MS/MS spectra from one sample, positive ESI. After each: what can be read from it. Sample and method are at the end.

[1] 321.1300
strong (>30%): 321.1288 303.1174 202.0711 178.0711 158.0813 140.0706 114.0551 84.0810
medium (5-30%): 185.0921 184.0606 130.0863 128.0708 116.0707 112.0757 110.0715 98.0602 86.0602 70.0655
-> C12H21N2O8+; most likely C12H20N2O8 as [M+H]+. No structure assigned. Likely class: Carboxylic acids and derivatives. Estimated probability 0.97. RT 0.3 min.
Chance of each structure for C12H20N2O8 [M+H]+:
  Mugineic acid, O=C(O)C(O)CCNC(C(=O)O)C(O)CN1CCC1C(=O)O 0.41
  3-epi-3-hydroxy-2'-deoxymugineic acid, O=C(O)C(O)CCNC(CCN1CC(O)C1C(=O)O)C(=O)O 0.14
  not listed 0.45

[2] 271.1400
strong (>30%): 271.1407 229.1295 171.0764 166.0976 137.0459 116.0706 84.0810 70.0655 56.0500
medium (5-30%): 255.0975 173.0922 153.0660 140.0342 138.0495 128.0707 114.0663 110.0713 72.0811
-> Main product ions: 171.0764 C7H11N2O3+, 166.0976 C8H12N3O+, 116.0706 C5H10NO2+, 84.0810 C5H10N+, 70.0655 C4H8N+, 56.0500 C3H6N+. C11H19N4O4+; most likely C11H18N4O4 as [M+H]+. No structure assigned. Estimated probability 0.97. RT 0.4 min.
Chance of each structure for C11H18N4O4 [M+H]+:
  CC(=O)NC(CCCN=C1NC(=O)C(C)N1)C(=O)O (in silico) 0.11
  not listed 0.89

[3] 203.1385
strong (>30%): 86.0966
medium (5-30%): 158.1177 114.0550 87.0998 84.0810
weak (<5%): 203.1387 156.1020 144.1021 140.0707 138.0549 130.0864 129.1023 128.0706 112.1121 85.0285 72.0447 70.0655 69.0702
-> Main product ions: 158.1177 C8H16NO2+, 114.0550 C5H8NO2+, 86.0966 C5H12N+, 84.0810 C5H10N+. C9H19N2O3+; most likely C9H18N2O3 as [M+H]+. No structure assigned. Likely class: Carboxylic acids and derivatives. Estimated probability 0.98. RT 0.4 min.
Chance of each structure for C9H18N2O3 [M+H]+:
  Leu-ala, CC(C)CC(N)C(=O)NC(C)C(=O)O 0.22
  H-ile-ala-oh, CCC(C)C(N)C(=O)NC(C)C(=O)O 0.06
  not listed 0.72

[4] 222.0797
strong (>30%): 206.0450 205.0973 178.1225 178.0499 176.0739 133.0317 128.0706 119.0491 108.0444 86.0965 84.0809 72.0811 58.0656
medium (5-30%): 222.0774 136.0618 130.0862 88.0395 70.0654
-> C8H16NO4S+; most likely C8H15NO4S as [M+H]+. No structure assigned. Likely class: Carboxylic acids and derivatives. Estimated probability 0.94. RT 0.5 min.

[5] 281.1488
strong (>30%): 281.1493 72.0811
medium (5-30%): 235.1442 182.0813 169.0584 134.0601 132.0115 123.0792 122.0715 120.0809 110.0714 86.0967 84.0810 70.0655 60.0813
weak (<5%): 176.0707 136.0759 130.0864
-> Fragment formulas: 235.1442 C13H19N2O2+, 120.0809 C8H10N+, 72.0811 C4H10N+. Ion formula C14H21N2O4+; adduct and structure open. Likely class: Carboxylic acids and derivatives. Estimated probability 0.98. RT 0.5 min.
Chance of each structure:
  C[N+](C)(C)CC(=O)NC(Cc1ccc(O)cc1)C(=O)O as [M]+ 0.30
  Val-Tyr, CC(C)C(N)C(=O)NC(Cc1ccc(O)cc1)C(=O)O as [M+H]+ 0.09
  not listed 0.61

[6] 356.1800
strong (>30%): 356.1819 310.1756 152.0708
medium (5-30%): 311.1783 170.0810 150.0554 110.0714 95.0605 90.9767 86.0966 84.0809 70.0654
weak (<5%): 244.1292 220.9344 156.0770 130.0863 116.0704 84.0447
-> Ion formula C16H26N3O6+; adduct and structure open. Estimated probability 0.90. RT 0.9 min.

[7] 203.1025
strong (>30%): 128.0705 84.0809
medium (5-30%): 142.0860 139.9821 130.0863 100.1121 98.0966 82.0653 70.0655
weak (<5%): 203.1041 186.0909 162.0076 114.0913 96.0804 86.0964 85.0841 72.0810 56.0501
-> Ion formula C8H15N2O4+; adduct and structure open. Likely class: Carboxylic acids and derivatives. Estimated probability 1.00. RT 1.3 min.

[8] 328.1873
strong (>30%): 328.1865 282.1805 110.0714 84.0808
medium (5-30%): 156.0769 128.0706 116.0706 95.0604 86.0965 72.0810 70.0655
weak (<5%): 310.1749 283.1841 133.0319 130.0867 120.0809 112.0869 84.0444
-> C15H26N3O5+; most likely C15H25N3O5 as [M+H]+. No structure assigned. Likely class: Carboxylic acids and derivatives. Estimated probability 0.89. RT 1.3 min.
Chance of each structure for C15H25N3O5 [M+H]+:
  O=C(CCCCCCC(O)CO)NC(Cc1cnc[nH]1)C(=O)O (in silico) 0.11
  not listed 0.89

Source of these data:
Source: Mus musculus
MS platform: Q Exactive
Preparation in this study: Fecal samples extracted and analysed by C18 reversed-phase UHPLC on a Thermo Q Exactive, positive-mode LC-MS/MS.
Sample metadata: strain: C57BL/6N; material: feces; latitude and longitude as deposited: 42.06 N, 87.67 W; time: before sleep disruption; method: C18 RP UHPLC, Q Exactive, positive mode; medium: regular chow diet; treatment: control (no sleep disruption)
Dataset: ONR MouseStudy
Tags: Sleep Disruption
Accession: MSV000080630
